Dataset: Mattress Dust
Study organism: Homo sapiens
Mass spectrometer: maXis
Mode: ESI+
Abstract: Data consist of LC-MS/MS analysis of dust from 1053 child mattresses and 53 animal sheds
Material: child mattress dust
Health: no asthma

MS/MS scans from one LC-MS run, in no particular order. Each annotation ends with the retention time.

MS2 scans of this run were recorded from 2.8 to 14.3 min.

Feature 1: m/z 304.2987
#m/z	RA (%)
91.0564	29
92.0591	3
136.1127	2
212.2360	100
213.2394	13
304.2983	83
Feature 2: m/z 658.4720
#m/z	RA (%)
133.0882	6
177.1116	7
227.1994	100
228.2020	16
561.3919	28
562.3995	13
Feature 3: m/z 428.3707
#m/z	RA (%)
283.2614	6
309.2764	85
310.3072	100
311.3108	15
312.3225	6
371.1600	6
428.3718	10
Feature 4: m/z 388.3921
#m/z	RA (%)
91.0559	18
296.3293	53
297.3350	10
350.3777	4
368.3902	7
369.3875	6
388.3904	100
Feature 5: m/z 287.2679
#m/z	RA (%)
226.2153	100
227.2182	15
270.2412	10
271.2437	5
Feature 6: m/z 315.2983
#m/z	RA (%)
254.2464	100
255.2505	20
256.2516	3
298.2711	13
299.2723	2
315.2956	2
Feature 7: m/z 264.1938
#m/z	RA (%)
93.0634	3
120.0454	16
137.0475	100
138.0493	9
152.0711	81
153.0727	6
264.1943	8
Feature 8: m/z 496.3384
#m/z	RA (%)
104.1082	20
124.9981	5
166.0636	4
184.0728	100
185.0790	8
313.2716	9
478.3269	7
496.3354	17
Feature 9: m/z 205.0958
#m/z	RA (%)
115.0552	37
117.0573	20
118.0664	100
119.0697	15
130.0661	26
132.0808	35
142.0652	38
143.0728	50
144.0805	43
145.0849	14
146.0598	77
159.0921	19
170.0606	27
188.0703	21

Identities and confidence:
1 (304.2987): Benzododecinium, CCCCCCCCCCCC[N+](C)(C)Cc1ccccc1 or a close isomer (C21H38N, [M]+). Likely class: Benzene and substituted derivatives. Retention 7.7 min.
Peaks: 304.2983 C21H38N+ precursor | 212.2360 C14H30N+ loss of C7H8
Ranked candidates for C21H38N [M]+: Benzododecinium, CCCCCCCCCCCC[N+](C)(C)Cc1ccccc1 0.97 | other 0.03
2 (658.4720): The ion is C32H68NO12+. Retention 8.3 min.
Peaks: 562.3995 C29H56NO9+ loss of C3H12O3 | 227.1994 C14H27O2+ | 177.1116 C8H17O4+
3 (428.3707): The ion is C25H50NO4+. Retention 8.4 min.
Peaks: 428.3718 C25H50NO4+ precursor | 312.3225 C20H42NO+ | 310.3072 C20H40NO+ | 309.2764 C20H37O2+ | 283.2614 C18H35O2+
Ranked candidates for C25H50NO4 [M]+: CCCCCCCCC=CCCCCCCCC(=O)OCC[N+](C)(CCO)CCO 0.19 | other 0.81
4 (388.3921): N-Benzyldimethylstearyl ammonium, CCCCCCCCCCCCCCCCCC[N+](C)(C)Cc1ccccc1 or a close isomer (C27H50N, [M]+). Likely class: Benzene and substituted derivatives. Retention 10.0 min.
Peaks: 388.3904 C27H50N+ precursor | 350.3777 C24H48N+ loss of C3H2 | 296.3293 C20H42N+ loss of C7H8 | 91.0559 C7H7+
Ranked candidates for C27H50N [M]+: N-Benzyldimethylstearyl ammonium, CCCCCCCCCCCCCCCCCC[N+](C)(C)Cc1ccccc1 0.93 | other 0.07
5 (287.2679): C16H35N2O2+; most likely C16H34N2O2 as [M+H]+. No structure assigned. Retention 6.1 min.
Peaks: 270.2412 C16H32NO2+ loss of NH3 | 226.2153 C14H28NO+ loss of C2H7NO
Ranked candidates for C16H34N2O2 [M+H]+: N-[2-(2-hydroxyethylamino)ethyl]dodecanamide, CCCCCCCCCCCC(=O)NCCNCCO 0.47 | N-(2-aminoethyl)-N-(2-hydroxyethyl)dodecanamide, CCCCCCCCCCCC(=O)N(CCN)CCO 0.05 | other 0.48
6 (315.2983): C18H39N2O2+; most likely C18H38N2O2 as [M+H]+. No structure assigned. Retention 6.9 min.
Peaks: 298.2711 C18H36NO2+ loss of NH3 | 254.2464 C16H32NO+ loss of C2H7NO
Ranked candidates for C18H38N2O2 [M+H]+: N-[2-(2-hydroxyethylamino)ethyl]tetradecanamide, CCCCCCCCCCCCCC(=O)NCCNCCO 0.30 | N-(2-aminoethyl)-N-(2-hydroxyethyl)tetradecanamide, CCCCCCCCCCCCCC(=O)N(CCN)CCO 0.07 | other 0.63
7 (264.1938): C16H26NO2+; most likely C16H25NO2 as [M+H]+. No structure assigned. Likely class: Benzene and substituted derivatives. Retention 8.9 min.
Peaks: 264.1943 C16H26NO2+ precursor | 152.0711 C8H10NO2+ | 120.0454 C7H6NO+
Ranked candidates for C16H25NO2 [M+H]+: 2-ethylhexyl 4-(methylamino)benzoate, CCCCC(CC)COC(=O)c1ccc(NC)cc1 0.30 | octan-2-yl 4-(methylamino)benzoate, CCCCCCC(C)OC(=O)c1ccc(NC)cc1 0.08 | other 0.62
8 (496.3384): [M+H]+ of LPC 16:0, C24H50NO7P (rule-based lipid annotation). Retention 7.8 min.
Peaks: 496.3354 C24H51NO7P+ precursor | 478.3269 C24H49NO6P+ loss of H2O | 313.2716 C19H37O3+ | 184.0728 C5H15NO4P+ | 124.9981 C2H6O4P+ | 104.1082 C5H14NO+
9 (205.0958): Neutral formula C11H12N2O2 ([M+H]+); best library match Tryptophan, SMILES NC(Cc1c[nH]c2ccccc12)C(=O)O. Belongs to Organoheterocyclic compounds / Indoles and derivatives. Retention 2.8 min.
Peaks: 188.0703 C11H10NO2+ loss of NH3 | 170.0606 C11H8NO+ loss of H2O + NH3 | 159.0921 C10H11N2+ tryptophan immonium | 146.0598 C9H8NO+ loss of C2H5NO | 144.0805 C10H10N+ loss of CH3NO2 | 142.0652 C10H8N+ loss of CH5NO2 | 132.0808 C9H10N+ (piece *Cc1c[nH]c2ccccc12) | 130.0661 C9H8N+ indolylmethyl (quinolinium) | 118.0664 C8H8N+ (piece *c1c[nH]c2ccccc12) | 115.0552 C9H7+ loss of C2H6N2O2
